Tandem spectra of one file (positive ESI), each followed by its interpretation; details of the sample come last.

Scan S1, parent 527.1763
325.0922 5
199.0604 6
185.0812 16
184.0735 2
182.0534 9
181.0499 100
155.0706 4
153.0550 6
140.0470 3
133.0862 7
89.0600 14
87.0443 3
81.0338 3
C24H31O13+; most likely C24H30O13 as [M+H]+. No structure assigned. Likely class: Tannins. Estimated probability 0.98. RT = 2.4 min.
Structure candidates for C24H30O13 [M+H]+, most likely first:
  COc1cc(C(=O)OCC2OC(Oc3cc(OC)c(OC)c(OC)c3)C(O)C(O)C2O)cc(OC)c1O: 10%
  COc1cc(OC)c(OC2OC(COC(=O)c3cc(OC)c(O)c(OC)c3)C(O)C(O)C2O)c(OC)c1 (in silico): 4%
  something else: 86%

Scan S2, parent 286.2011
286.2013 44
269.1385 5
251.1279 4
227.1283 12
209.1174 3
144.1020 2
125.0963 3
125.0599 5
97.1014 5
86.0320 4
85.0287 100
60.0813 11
Composition C15H28NO4+; not identified further. Likely class: Fatty Acyls. Estimated probability 1.00. RT = 2.4 min

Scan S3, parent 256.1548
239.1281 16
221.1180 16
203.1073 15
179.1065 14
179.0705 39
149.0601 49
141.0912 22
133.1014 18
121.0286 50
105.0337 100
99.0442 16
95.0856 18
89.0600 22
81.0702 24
C13H22NO4+; most likely C13H18O4 as [M+NH4]+. No structure assigned. Estimated probability 0.96. RT = 2.5 min

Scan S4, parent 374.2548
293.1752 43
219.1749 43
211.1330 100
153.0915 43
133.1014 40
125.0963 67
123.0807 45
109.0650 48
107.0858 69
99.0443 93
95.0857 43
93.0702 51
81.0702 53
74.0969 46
Composition C19H36NO6+; not identified further. Estimated probability 0.93. RT = 2.5 min

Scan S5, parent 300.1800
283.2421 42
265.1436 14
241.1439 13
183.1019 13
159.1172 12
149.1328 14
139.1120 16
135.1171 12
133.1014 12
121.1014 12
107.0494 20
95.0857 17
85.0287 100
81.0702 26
Level 3: CAR 8:2;O | C15H25NO5 | [M+H]+. RT = 2.6 min

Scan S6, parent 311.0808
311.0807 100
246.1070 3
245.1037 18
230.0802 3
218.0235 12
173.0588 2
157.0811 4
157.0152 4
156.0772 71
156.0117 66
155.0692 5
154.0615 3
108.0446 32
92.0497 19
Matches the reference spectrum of Sulfadimethoxine. Formula C12H14N4O4S, ion [M+H]+, structure c1cc(S(=O)(=O)Nc2cc(OC)nc(OC)n2)ccc1N. The isomer Sulfadoxine (COc1ncnc(NS(=O)(=O)c2ccc(N)cc2)c1OC) fits about as well. Compound class: Benzenoids > Benzene and substituted derivatives. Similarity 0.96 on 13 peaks. RT = 2.6 min

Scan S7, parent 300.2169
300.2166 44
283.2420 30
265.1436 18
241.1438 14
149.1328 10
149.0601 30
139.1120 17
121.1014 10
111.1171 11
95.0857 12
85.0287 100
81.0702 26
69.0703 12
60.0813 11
Lipid: CAR 9:1 (C16H29NO4, [M+H]+). RT = 2.6 min

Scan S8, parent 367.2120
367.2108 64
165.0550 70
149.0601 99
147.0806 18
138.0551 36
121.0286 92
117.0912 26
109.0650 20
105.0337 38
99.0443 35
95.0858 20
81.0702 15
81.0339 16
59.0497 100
Composition C20H31O6+; not identified further. Estimated probability 0.93. RT = 2.6 min

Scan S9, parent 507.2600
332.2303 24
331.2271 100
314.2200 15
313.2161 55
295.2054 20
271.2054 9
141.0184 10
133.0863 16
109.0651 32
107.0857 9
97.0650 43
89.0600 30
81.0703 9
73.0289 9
C27H39O9+; most likely C27H38O9 as [M+H]+. No structure assigned. Likely class: Steroids and steroid derivatives. Estimated probability 0.93. RT = 2.6 min.
Structure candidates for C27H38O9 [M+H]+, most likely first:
  11-Hydroxyprogesterone 11-glucuronide, CC(=O)C1CCC2C3CCC4=CC(=O)CCC4(C)C3C(OC3OC(C(=O)O)C(O)C(O)C3O)CC12C: 26%
  something else: 74%

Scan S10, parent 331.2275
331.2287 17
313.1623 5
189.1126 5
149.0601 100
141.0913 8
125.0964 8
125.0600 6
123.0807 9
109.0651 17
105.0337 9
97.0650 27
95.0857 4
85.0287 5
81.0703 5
Ion formula probably C21H31O3+. Estimated probability 0.80. Co-elutes with S9, which gives this ion as a fragment: possibly formed in the source. RT = 2.7 min

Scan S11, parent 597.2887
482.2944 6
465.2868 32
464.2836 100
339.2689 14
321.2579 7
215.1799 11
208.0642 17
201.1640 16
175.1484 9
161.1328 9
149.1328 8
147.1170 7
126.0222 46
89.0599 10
Taurochenodeoxycholic acid 3-sulfate, CC(CCC(=O)NCCS(=O)(=O)O)C1CCC2C3C(O)CC4CC(OS(=O)(=O)O)CCC4(C)C3CCC12C or a close isomer (C26H45NO9S2, [M+NH4]+). Likely class: Steroids and steroid derivatives. Estimated probability 0.91. RT = 2.7 min.
Structure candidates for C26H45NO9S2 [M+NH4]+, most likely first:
  Taurochenodeoxycholic acid 3-sulfate, CC(CCC(=O)NCCS(=O)(=O)O)C1CCC2C3C(O)CC4CC(OS(=O)(=O)O)CCC4(C)C3CCC12C: 38%
  Taurochenodeoxycholic acid 7-sulfate, CC(CCC(=O)NCCS(=O)(=O)O)C1CCC2C3C(OS(=O)(=O)O)CC4CC(O)CCC4(C)C3CCC12C: 12%
  taurodeoxycholic acid 3-sulfate, CC(CCC(=O)NCCS(=O)(=O)O)C1CCC2C3CCC4CC(OS(=O)(=O)O)CCC4(C)C3CC(O)C12C: 9%
  something else: 41%

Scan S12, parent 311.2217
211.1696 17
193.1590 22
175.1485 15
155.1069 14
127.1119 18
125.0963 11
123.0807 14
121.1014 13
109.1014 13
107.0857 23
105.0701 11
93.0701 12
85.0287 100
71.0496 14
Composition C18H31O4+; not identified further. Estimated probability 1.00. RT = 2.7 min

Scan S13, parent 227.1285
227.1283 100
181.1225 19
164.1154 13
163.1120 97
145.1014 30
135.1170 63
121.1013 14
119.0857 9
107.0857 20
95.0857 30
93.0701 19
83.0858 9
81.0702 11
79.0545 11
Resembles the [M+H]+ spectrum of Dodecanedioic acid (O=C(O)CCCCCCCCCCC(=O)O, m/z 231.1591); the precursor differs by -H4. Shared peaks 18, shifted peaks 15. Likely C12H18O4, observed as [M+H]+. Treat the relationship as a lead only. RT = 2.7 min

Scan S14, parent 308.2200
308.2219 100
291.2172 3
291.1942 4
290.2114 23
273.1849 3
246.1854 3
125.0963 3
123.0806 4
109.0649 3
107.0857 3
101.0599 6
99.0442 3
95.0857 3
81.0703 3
Composition C18H30NO3+; not identified further. Estimated probability 1.00. RT = 2.7 min

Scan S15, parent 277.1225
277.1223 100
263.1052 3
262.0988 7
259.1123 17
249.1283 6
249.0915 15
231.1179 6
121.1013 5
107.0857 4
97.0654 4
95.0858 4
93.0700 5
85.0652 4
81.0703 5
Composition C19H17O2+; not identified further. Estimated probability 1.00. RT = 2.7 min

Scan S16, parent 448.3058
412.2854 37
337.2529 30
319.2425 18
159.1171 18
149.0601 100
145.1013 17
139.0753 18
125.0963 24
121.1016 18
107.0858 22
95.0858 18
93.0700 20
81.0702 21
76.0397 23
Composition C26H42NO5+; not identified further. Estimated probability 0.99. RT = 2.7 min

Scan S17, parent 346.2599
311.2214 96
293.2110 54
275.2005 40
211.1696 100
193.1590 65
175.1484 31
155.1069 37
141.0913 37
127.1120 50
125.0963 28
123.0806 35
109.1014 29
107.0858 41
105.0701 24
C18H36NO5+; most likely C18H32O5 as [M+NH4]+. No structure assigned. Estimated probability 0.92. RT = 2.7 min

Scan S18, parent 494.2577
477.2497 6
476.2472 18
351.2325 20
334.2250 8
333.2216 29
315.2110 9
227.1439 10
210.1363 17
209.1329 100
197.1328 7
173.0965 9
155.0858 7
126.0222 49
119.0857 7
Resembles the [M+H]+ spectrum of a known compound (CC(CCC(=O)NCCS(=O)(=O)O)C1CCC2C3C=CC4CC(=O)CCC4(C)C3CC(O)C12C, m/z 496.2727); the precursor differs by -H2. (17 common, 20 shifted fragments) Formula C26H39NO6S, [M+H]+. Suggests two fewer hydrogens (one more ring or double bond). The formula is firmer than the structure. RT = 2.8 min

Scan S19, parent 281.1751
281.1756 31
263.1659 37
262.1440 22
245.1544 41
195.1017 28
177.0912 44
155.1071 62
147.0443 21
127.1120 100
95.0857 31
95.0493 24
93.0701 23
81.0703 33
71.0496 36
Composition C16H25O4+; not identified further. Estimated probability 0.99. RT = 2.8 min

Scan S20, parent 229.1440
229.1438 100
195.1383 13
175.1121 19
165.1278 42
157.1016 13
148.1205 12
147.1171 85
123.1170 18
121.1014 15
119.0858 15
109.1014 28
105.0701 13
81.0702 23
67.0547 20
Level 3: C12H20O4 | [M+H]+ | FA 12:2;O2 or isomer. RT = 2.8 min

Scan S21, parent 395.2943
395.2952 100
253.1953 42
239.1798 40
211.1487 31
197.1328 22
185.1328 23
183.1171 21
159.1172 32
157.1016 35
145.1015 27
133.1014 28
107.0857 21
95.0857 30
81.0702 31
Composition C27H39O2+; not identified further. Likely class: Steroids and steroid derivatives. Estimated probability 0.99. RT = 2.8 min

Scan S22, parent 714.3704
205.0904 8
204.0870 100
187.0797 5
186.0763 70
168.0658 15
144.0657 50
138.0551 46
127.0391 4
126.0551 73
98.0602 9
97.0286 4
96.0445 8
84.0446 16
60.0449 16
Composition C35H56NO14+; not identified further. Likely class: Steroids and steroid derivatives. Estimated probability 0.93. RT = 2.8 min

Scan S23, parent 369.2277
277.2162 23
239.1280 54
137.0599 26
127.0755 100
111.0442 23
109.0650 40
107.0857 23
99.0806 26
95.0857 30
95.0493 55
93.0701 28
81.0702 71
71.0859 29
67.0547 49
C20H33O6+; most likely C20H32O6 as [M+H]+. No structure assigned. Estimated probability 0.72. RT = 2.9 min

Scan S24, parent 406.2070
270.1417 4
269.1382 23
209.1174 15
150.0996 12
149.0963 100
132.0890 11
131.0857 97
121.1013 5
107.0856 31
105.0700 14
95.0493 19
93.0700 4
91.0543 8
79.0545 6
C18H32NO9+; most likely C18H28O9 as [M+NH4]+. No structure assigned. Estimated probability 0.99. RT = 2.9 min

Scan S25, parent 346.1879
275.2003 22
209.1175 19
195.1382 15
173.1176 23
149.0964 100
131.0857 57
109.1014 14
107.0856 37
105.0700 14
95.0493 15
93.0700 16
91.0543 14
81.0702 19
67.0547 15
C16H28NO7+; most likely C16H24O7 as [M+NH4]+. No structure assigned. Estimated probability 0.98. RT = 2.9 min

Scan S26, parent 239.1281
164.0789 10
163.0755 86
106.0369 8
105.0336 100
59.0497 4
C13H19O4+; most likely C13H18O4 as [M+H]+. No structure assigned. Likely class: Benzene and substituted derivatives. Estimated probability 0.96. RT = 2.9 min

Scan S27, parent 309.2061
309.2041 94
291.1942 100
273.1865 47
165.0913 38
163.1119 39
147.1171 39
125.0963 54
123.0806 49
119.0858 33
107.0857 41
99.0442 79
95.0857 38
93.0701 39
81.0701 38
Composition C18H29O4+; not identified further. Estimated probability 1.00. RT = 2.9 min

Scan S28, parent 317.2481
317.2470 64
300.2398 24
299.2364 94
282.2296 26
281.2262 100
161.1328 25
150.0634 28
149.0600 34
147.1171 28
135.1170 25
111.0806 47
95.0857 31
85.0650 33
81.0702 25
Level 3: C21H32O2 | [M+H]+ | pregnenolone or isomer | C(C)(=O)C1CCC2C3CC=C4CC(O)CCC4(C)C3CCC12C. Compound class: Steroids and steroid derivatives. RT = 2.9 min

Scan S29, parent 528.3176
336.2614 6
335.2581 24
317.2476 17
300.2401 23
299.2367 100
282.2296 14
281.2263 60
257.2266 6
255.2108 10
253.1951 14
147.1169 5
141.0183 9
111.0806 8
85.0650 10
C27H46NO9+; most likely C27H42O9 as [M+NH4]+. No structure assigned. Likely class: Steroids and steroid derivatives. Estimated probability 0.95. RT = 2.9 min

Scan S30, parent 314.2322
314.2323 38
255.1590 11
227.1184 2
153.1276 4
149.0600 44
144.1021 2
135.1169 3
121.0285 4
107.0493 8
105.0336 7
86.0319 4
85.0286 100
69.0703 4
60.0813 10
[M+H]+ of CAR 10:1, C17H31NO4 (rule-based lipid annotation). RT = 2.9 min

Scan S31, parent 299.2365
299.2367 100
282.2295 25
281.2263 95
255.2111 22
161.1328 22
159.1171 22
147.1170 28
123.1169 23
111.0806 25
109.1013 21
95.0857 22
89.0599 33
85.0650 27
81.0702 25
Composition C21H31O+; not identified further. Estimated probability 1.00. RT = 2.9 min

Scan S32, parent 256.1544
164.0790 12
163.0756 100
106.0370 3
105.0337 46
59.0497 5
C13H22NO4+; most likely C13H18O4 as [M+NH4]+. No structure assigned. Likely class: Benzene and substituted derivatives. Estimated probability 0.98. RT = 3.0 min.
Structure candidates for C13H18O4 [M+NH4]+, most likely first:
  1-(2-hydroxypropoxy)propan-2-yl benzoate, CC(O)COCC(C)OC(=O)c1ccccc1: 13%
  1-(1-hydroxypropan-2-yloxy)propan-2-yl benzoate, CC(CO)OCC(C)OC(=O)c1ccccc1: 10%
  2-(2-hydroxypropoxy)propyl benzoate, CC(O)COC(C)COC(=O)c1ccccc1: 4%
  2-(1-hydroxypropan-2-yloxy)propyl benzoate, CC(CO)OC(C)COC(=O)c1ccccc1: 3%
  something else: 70%

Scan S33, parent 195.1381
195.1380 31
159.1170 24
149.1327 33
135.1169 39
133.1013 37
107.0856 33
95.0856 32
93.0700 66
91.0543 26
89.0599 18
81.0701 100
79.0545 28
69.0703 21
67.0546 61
Composition C12H19O2+; not identified further. Estimated probability 1.00. RT = 3.0 min

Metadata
Source: Homo sapiens
Acquired on: Q Exactive
Time: day 1
Method: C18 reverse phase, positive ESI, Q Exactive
Material: feces
Extract: ethanol-water (9:1)
Keywords: SEED, untargeted metabolomics, fecal
